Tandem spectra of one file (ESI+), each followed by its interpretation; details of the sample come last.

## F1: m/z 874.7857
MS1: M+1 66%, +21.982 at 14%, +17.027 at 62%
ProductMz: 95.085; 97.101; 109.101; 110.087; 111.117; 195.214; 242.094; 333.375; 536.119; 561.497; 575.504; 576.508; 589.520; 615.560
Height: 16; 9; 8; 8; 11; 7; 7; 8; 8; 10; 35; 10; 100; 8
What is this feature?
triacylglycerol; TG 52:3; C55H100O6; [M+NH4]+. Only the total of carbons and double bonds is known. Retention time: 21.8 min. Energy setting: 30.
Peaks:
- 95.085 C7H11+
- 97.101 C7H13+
- 109.101 C8H13+
- 111.117 C8H15+

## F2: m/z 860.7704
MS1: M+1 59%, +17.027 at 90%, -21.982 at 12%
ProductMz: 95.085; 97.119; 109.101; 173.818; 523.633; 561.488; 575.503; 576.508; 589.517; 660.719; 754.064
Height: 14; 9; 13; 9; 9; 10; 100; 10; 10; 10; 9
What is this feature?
triacylglycerol; TG 51:3; C54H98O6; [M+NH4]+. Retention time: 21.8 min. Energy setting: 30.
Peaks:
- 95.085 C7H11+
- 109.101 C8H13+
- 575.503 C37H67O4+
- 589.517 C38H69O4+

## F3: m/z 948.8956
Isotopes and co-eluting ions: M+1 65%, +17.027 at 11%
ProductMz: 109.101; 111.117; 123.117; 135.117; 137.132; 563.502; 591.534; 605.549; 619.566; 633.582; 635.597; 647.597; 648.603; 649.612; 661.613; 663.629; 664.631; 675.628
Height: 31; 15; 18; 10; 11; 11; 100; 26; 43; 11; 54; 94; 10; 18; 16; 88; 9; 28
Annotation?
triacylglycerol; TG 57:1; C60H114O6; [M+NH4]+. Only the total of carbons and double bonds is known. Retention time: 21.8 min. Energy setting: 30.
Peaks:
- 109.101 C8H13+
- 111.117 C8H15+
- 123.117 C9H15+
- 135.117 C10H15+
- 137.132 C10H17+
- 563.502 C36H67O4+
- 591.534 C38H71O4+
- 605.549 C39H73O4+
- 619.566 C40H75O4+
- 633.582 C41H77O4+
- 635.597 C41H79O4+
- 647.597 C42H79O4+
- 649.612 C42H81O4+
- 661.613 C43H81O4+
- 663.629 C43H83O4+
- 675.628 C44H83O4+

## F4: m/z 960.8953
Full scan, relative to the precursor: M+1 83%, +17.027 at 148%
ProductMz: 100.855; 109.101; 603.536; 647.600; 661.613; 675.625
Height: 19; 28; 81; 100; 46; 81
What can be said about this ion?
Level 3: TG 58:2 | C61H114O6 | [M+NH4]+. Sum composition; the individual chains are not resolved. Retention time: 21.8 min. Energy setting: 30.
Peaks:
- 109.101 C8H13+
- 661.613 C43H81O4+

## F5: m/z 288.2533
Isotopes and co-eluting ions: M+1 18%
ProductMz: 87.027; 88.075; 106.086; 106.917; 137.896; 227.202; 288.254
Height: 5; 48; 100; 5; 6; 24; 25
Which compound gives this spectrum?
[M+H]+ of C16H33NO3: Lauryl diethanolamide, CCCCCCCCCCCC(=O)N(CCO)CCO, or an isomer much like it. Likely class: Fatty Acyls. (p = 0.99). Retention time: 21.8 min. Energy setting: 30.
Peaks:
- 88.075 C4H10NO+
- 106.086 C4H12NO2+
- 288.254 precursor
Possible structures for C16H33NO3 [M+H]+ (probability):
- Lauryl diethanolamide, CCCCCCCCCCCC(=O)N(CCO)CCO (0.16)
- not listed (0.84)

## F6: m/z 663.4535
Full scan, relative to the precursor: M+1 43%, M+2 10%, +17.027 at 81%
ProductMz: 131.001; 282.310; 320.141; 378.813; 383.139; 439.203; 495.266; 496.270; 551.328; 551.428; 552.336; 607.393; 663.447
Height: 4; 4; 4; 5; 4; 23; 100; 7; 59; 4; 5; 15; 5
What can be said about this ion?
C42H63O4P, seen as [M+H]+. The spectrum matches Tris(2,4-di-tert-butylphenyl)phosphate, CC(C)(C)c1ccc(OP(=O)(Oc2ccc(C(C)(C)C)cc2C(C)(C)C)Oc2ccc(C(C)(C)C)cc2C(C)(C)C)c(C(C)(C)C)c1 (MSI level 2). (Organic phosphoric acids and derivatives). Retention time: 21.8 min. Energy setting: 30.
Peaks:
- 383.139 C22H24O4P+
- 439.203 C26H32O4P+
- 495.266 C30H40O4P+
- 551.328 C34H48O4P+
- 663.447 precursor

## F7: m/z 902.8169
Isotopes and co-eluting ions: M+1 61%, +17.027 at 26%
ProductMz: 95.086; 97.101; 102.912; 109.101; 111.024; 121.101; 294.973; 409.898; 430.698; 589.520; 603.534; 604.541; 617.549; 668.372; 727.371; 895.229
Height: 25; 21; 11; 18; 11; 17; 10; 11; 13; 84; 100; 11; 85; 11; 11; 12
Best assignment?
[M+NH4]+ of TG 54:3, C57H104O6 (rule-based lipid annotation). Retention time: 21.9 min. Energy setting: 30.
Peaks:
- 95.086 C7H11+
- 97.101 C7H13+
- 109.101 C8H13+
- 121.101 C9H13+
- 603.534 C39H71O4+
- 604.541 C39H72O4+•
- 617.549 C40H73O4+

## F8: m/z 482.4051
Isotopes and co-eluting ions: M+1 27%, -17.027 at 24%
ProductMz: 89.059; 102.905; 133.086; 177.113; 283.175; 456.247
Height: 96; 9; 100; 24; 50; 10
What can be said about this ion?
C25H56NO7+; most likely C25H52O7 as [M+NH4]+. No structure assigned. Likely class: Organooxygen compounds. (p = 0.93). Retention time: 21.9 min. Energy setting: 30.
Peaks:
- 283.175 C12H27O7+
Possible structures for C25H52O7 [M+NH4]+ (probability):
- CCCCCCCCCCCCCOCCOCCOCCOCCOCCOCCO (0.28)
- CCCCCCCCCCCC(C)OCCOCCOCCOCCOCCOCCO (in silico) (0.06)
- not listed (0.66)

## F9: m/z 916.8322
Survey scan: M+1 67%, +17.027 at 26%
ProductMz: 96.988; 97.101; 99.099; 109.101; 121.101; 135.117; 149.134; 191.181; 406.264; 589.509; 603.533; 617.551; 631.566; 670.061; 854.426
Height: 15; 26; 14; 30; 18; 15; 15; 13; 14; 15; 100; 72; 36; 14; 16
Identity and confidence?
triacylglycerol; TG 55:3; C58H106O6; [M+NH4]+. Retention time: 21.9 min. Energy setting: 30.
Peaks:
- 97.101 C7H13+
- 109.101 C8H13+
- 121.101 C9H13+
- 135.117 C10H15+
- 603.533 C39H71O4+
- 617.551 C40H73O4+
- 631.566 C41H75O4+

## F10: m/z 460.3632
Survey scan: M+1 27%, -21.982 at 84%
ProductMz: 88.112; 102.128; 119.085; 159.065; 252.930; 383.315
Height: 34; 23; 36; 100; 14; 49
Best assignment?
Ion formula C25H50NO6+; adduct and structure open. (p = 0.96). Retention time: 21.9 min. Energy setting: 30.
Peaks:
- 119.085 C9H11+
- 159.065 C7H11O4+
- 383.315 C23H43O4+

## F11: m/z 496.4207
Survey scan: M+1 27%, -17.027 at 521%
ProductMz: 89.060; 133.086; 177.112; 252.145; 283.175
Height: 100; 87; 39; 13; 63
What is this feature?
C26H58NO7+; most likely C26H54O7 as [M+NH4]+. No structure assigned. Likely class: Organooxygen compounds. (p = 0.91). Retention time: 21.9 min. Energy setting: 30.
Peaks:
- 283.175 C12H27O7+
Possible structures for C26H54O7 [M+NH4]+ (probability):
- 3,6,9,12,15,18-Hexaoxadotriacontan-1-ol, CCCCCCCCCCCCCCOCCOCCOCCOCCOCCOCCO (0.30)
- CCCCCCCCCCCCC(C)OCCOCCOCCOCCOCCOCCO (in silico) (0.07)
- not listed (0.63)

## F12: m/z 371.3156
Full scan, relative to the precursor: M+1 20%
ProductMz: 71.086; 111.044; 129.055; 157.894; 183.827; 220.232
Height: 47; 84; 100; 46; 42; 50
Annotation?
Ion formula C22H43O4+; adduct and structure open. (p = 0.91). Retention time: 21.9 min. Energy setting: 30.
Peaks:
- 71.086 C5H11+
- 111.044 C6H7O2+
- 129.055 C6H9O3+

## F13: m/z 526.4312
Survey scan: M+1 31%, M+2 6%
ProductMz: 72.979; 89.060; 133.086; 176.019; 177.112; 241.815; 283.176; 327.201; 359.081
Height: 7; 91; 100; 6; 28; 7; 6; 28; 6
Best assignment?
C27H60NO8+; most likely C27H56O8 as [M+NH4]+. No structure assigned. Likely class: Organooxygen compounds. (p = 0.98). Retention time: 21.9 min. Energy setting: 30.
Peaks:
- 283.176 C12H27O7+
- 327.201 C14H31O8+
Possible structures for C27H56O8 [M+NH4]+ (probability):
- CCCCCCCCCCCCCOCCOCCOCCOCCOCCOCCOCCO (0.19)
- CCCCCCCCCCCC(C)OCCOCCOCCOCCOCCOCCOCCO (in silico) (0.10)
- not listed (0.71)

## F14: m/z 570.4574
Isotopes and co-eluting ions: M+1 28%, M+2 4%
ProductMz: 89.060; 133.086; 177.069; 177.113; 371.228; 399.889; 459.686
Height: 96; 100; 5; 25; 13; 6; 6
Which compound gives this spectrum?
C29H64NO9+; most likely C29H60O9 as [M+NH4]+. No structure assigned. Likely class: Organooxygen compounds. (p = 0.95). Retention time: 21.9 min. Energy setting: 30.
Peaks:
- 89.060 C4H9O2+
- 133.086 C6H13O3+
- 177.113 C8H17O4+
- 371.228 C16H35O9+
Possible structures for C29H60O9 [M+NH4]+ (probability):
- CCCCCCCCCCCC(C)OCCOCCOCCOCCOCCOCCOCCOCCO (0.26)
- CCCCCCCCCCCCCOCCOCCOCCOCCOCCOCCOCCOCCO (0.14)
- CCCCCCCCCCC(CC)OCCOCCOCCOCCOCCOCCOCCOCCO (in silico) (0.04)
- CCCCCCC(CCCCCC)OCCOCCOCCOCCOCCOCCOCCOCCO (in silico) (0.03)
- not listed (0.53)

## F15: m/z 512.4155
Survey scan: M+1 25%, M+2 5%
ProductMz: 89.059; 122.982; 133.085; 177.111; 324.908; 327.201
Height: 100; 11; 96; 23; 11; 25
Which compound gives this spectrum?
C26H58NO8+; most likely C26H54O8 as [M+NH4]+. No structure assigned. Likely class: Organooxygen compounds. (p = 0.96). Retention time: 21.9 min. Energy setting: 30.
Peaks:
- 89.059 C4H9O2+
- 133.085 C6H13O3+
- 177.111 C8H17O4+
- 327.201 C14H31O8+
Possible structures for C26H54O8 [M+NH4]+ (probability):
- Dodecylheptaglycol, CCCCCCCCCCCCOCCOCCOCCOCCOCCOCCOCCO (0.30)
- CCCCCCCCCCC(C)OCCOCCOCCOCCOCCOCCOCCO (in silico) (0.05)
- not listed (0.65)

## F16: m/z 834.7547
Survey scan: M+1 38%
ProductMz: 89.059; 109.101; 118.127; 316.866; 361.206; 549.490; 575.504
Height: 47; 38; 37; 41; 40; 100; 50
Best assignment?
[M+NH4]+ of TG 49:2, C52H96O6 (rule-based lipid annotation). Sum composition; the individual chains are not resolved. Retention time: 21.9 min. Energy setting: 30.
Peaks:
- 109.101 C8H13+

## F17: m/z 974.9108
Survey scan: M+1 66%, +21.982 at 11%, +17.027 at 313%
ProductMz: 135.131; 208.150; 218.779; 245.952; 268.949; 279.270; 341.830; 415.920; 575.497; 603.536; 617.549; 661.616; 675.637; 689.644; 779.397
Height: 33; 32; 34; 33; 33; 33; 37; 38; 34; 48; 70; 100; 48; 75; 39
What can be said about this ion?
[M+NH4]+ of TG 59:2, C62H116O6 (rule-based lipid annotation). Retention time: 21.9 min. Energy setting: 30.
Peaks:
- 617.549 C40H73O4+
- 689.644 C45H85O4+

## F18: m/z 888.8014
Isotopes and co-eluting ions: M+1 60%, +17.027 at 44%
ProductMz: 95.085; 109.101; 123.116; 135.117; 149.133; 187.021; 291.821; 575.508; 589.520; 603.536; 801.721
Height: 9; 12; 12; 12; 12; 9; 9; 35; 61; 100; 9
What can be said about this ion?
Lipid: TG 53:3 (C56H102O6, [M+NH4]+). Only the total of carbons and double bonds is known. Retention time: 21.9 min. Energy setting: 30.
Peaks:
- 95.085 C7H11+
- 109.101 C8H13+
- 123.116 C9H15+
- 135.117 C10H15+

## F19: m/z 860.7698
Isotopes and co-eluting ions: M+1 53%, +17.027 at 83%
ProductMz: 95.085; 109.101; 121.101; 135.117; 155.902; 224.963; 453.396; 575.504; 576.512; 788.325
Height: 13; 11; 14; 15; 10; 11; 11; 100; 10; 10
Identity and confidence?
triacylglycerol; TG 51:3; C54H98O6; [M+NH4]+. Retention time: 21.9 min. Energy setting: 30.
Peaks:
- 95.085 C7H11+
- 109.101 C8H13+
- 121.101 C9H13+
- 135.117 C10H15+
- 453.396 C31H51NO+•

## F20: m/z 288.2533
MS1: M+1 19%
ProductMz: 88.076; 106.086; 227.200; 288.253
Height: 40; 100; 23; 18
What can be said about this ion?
[M+H]+ of C16H33NO3: Lauryl diethanolamide, CCCCCCCCCCCC(=O)N(CCO)CCO, or an isomer much like it. Likely class: Fatty Acyls. (p = 0.99). Retention time: 21.9 min. Energy setting: 30.
Peaks:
- 88.076 C4H10NO+
- 106.086 C4H12NO2+
- 227.200 C14H27O2+
- 288.253 precursor
Possible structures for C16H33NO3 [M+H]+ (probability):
- Lauryl diethanolamide, CCCCCCCCCCCC(=O)N(CCO)CCO (0.16)
- not listed (0.84)

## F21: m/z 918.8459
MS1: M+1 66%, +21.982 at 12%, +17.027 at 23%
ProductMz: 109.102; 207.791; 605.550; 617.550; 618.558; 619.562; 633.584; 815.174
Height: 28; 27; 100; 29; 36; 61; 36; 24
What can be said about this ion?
Level 3: TG 55:2 | C58H108O6 | [M+NH4]+. Retention time: 21.9 min. Energy setting: 30.
Peaks:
- 109.102 C8H13+
- 605.550 C39H73O4+
- 617.550 C40H73O4+
- 618.558 C40H74O4+•

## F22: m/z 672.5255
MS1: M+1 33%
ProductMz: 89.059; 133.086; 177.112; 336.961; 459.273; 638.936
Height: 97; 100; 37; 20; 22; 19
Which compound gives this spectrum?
C34H74NO11+; most likely C34H70O11 as [M+NH4]+. No structure assigned. Likely class: Organooxygen compounds. (p = 0.90). Retention time: 21.9 min. Energy setting: 30.
Peaks:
- 89.059 C4H9O2+
- 133.086 C6H13O3+
- 177.112 C8H17O4+
Possible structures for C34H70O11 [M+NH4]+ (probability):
- CCCCCCCCCCCCCCOCCOCCOCCOCCOCCOCCOCCOCCOCCOCCO (0.28)
- CCCCCCCCCCCCC(C)OCCOCCOCCOCCOCCOCCOCCOCCOCCOCCO (in silico) (0.05)
- not listed (0.67)

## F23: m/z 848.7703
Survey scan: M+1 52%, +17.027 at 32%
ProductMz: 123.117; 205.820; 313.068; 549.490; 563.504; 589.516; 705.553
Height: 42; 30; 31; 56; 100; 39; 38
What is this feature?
triacylglycerol; TG 50:2; C53H98O6; [M+NH4]+. Retention time: 21.9 min. Energy setting: 30.
Peaks:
- 123.117 C9H15+
- 589.516 C38H69O4+

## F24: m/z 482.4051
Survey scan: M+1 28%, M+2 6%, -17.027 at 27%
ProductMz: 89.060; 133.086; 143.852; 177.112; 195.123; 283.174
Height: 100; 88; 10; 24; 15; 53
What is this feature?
C25H56NO7+; most likely C25H52O7 as [M+NH4]+. No structure assigned. Likely class: Organooxygen compounds. (p = 0.93). Retention time: 22.0 min. Energy setting: 30.
Peaks:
- 283.174 C12H27O7+
Possible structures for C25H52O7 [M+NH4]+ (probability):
- CCCCCCCCCCCCCOCCOCCOCCOCCOCCOCCO (0.28)
- CCCCCCCCCCCC(C)OCCOCCOCCOCCOCCOCCO (in silico) (0.06)
- not listed (0.66)

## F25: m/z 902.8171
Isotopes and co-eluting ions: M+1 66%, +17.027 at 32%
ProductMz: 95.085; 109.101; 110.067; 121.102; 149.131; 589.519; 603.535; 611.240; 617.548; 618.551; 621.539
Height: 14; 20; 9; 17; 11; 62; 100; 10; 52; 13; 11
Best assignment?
Level 3: TG 54:3 | C57H104O6 | [M+NH4]+. Retention time: 22.0 min. Energy setting: 30.
Peaks:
- 95.085 C7H11+
- 109.101 C8H13+
- 121.102 C9H13+
- 589.519 C38H69O4+
- 603.535 C39H71O4+
- 617.548 C40H73O4+

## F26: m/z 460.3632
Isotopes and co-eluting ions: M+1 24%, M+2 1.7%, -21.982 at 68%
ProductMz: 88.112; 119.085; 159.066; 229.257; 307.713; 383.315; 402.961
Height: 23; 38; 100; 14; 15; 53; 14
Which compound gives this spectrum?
Ion formula C25H50NO6+; adduct and structure open. (p = 0.96). Retention time: 22.0 min. Energy setting: 30.
Peaks:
- 119.085 C9H11+
- 159.066 C7H11O4+
- 383.315 C23H43O4+

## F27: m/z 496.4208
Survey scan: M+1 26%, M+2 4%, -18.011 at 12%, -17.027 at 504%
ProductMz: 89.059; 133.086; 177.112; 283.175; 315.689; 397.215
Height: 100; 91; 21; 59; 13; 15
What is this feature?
C26H58NO7+; most likely C26H54O7 as [M+NH4]+. No structure assigned. Likely class: Organooxygen compounds. (p = 0.91). Retention time: 22.0 min. Energy setting: 30.
Peaks:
- 283.175 C12H27O7+
Possible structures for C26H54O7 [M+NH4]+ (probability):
- 3,6,9,12,15,18-Hexaoxadotriacontan-1-ol, CCCCCCCCCCCCCCOCCOCCOCCOCCOCCOCCO (0.30)
- CCCCCCCCCCCCC(C)OCCOCCOCCOCCOCCOCCO (in silico) (0.07)
- not listed (0.63)

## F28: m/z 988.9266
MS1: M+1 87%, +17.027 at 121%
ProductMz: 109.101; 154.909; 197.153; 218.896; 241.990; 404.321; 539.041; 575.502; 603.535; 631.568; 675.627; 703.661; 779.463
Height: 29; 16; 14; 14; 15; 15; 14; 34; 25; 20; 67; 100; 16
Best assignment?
triacylglycerol; TG 60:2; C63H118O6; [M+NH4]+. Retention time: 22.0 min. Energy setting: 30.
Peaks:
- 109.101 C8H13+
- 197.153 C12H21O2+
- 575.502 C37H67O4+
- 675.627 C44H83O4+

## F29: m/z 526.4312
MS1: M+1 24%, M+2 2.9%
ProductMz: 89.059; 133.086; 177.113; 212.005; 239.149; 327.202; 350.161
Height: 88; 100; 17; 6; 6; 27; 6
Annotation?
C27H60NO8+; most likely C27H56O8 as [M+NH4]+. No structure assigned. Likely class: Organooxygen compounds. (p = 0.98). Retention time: 22.0 min. Energy setting: 30.
Peaks:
- 239.149 C10H23O6+
Possible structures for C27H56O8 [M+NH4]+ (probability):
- CCCCCCCCCCCCCOCCOCCOCCOCCOCCOCCOCCO (0.19)
- CCCCCCCCCCCC(C)OCCOCCOCCOCCOCCOCCOCCO (in silico) (0.10)
- not listed (0.71)

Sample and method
Instrument: Thermo Orbitrap ID-X Tribrid
Sample: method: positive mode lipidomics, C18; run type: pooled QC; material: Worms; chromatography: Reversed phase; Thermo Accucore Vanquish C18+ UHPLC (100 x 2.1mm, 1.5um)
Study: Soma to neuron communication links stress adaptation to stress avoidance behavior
